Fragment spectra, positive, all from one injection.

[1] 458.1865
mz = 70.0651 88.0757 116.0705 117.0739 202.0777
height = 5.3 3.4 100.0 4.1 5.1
annotation = [C4H8N+] - [C5H10NO2+] - -
Result: Ion formula C17H32NO13+; adduct and structure open. Confidence 0.97. Retention time: 1.9 min. Energy setting: 25.

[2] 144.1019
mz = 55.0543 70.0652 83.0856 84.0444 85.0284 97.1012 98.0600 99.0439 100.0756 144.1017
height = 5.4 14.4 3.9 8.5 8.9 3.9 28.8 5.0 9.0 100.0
annotation = [C4H7+ (loss of C3H7NO2)] [C4H8N+ (loss of C3H6O2)] [C6H11+ (loss of CH3NO2)] [C4H6NO+ (loss of C3H8O)] [C4H5O2+ (loss of C3H9N)] - [C5H8NO+ (loss of C2H6O)] [C5H7O2+ (loss of C2H7N)] [C5H10NO+ (loss of C2H4O)] [C7H14NO2+ (precursor)]
Result: Ion formula probably C7H14NO2+. Confidence 0.70. Retention time: 2.0 min. Energy setting: 25.

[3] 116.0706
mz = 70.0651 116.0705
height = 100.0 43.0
annotation = [C4H8N+ (loss of CH2O2)] [C5H10NO2+ (precursor)]
Result: Ion formula C5H10NO2+; adduct and structure open. Confidence 1.00. Retention time: 1.9 min. Energy setting: 25.
Structure candidates for C5H9NO2 [M+H]+, most likely first: Proline, O=C(O)C1CCCN1: 0.34; none of these: 0.66

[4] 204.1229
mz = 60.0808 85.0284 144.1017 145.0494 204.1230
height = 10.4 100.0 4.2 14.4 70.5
annotation = [C3H10N+ (loss of C6H8O4)] [C4H5O2+ (loss of C5H13NO2)] [C7H14NO2+ (loss of C2H4O2)] [C6H9O4+ (loss of C3H9N)] [C9H18NO4+ (precursor)]
Result: Ion formula C9H18NO4+; adduct and structure open. Confidence 1.00. Retention time: 1.9 min. Energy setting: 25.

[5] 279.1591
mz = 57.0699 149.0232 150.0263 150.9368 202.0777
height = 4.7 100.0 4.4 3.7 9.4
annotation = [C4H9+] [C8H5O3+ (loss of C8H18O)] - - -
Result: Ion C16H23O4+, likely [M+H]+ of C16H22O4; structure open. Confidence 0.97. Retention time: 2.4 min. Energy setting: 25.
Structure candidates for C16H22O4 [M+H]+, most likely first: Dibutyl phthalate, CCCCOC(=O)c1ccccc1C(=O)OCCCC: 0.30; Diisobutyl phthalate, CC(C)COC(=O)c1ccccc1C(=O)OCC(C)C: 0.11; none of these: 0.59

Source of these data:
Sample origin: Homo sapiens
Mass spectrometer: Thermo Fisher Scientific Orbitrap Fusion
Extract: methanol
Material: breast milk
Clinical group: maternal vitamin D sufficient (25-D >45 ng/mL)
This injection: vitamin d status: High; chromatography: Reversed phase; Phenomenex Luna C18 (100 mm x 1 mm, 3-micron, 100 angstrom Pore); sample source: Maternal Breast Milk MS Ionization
Project: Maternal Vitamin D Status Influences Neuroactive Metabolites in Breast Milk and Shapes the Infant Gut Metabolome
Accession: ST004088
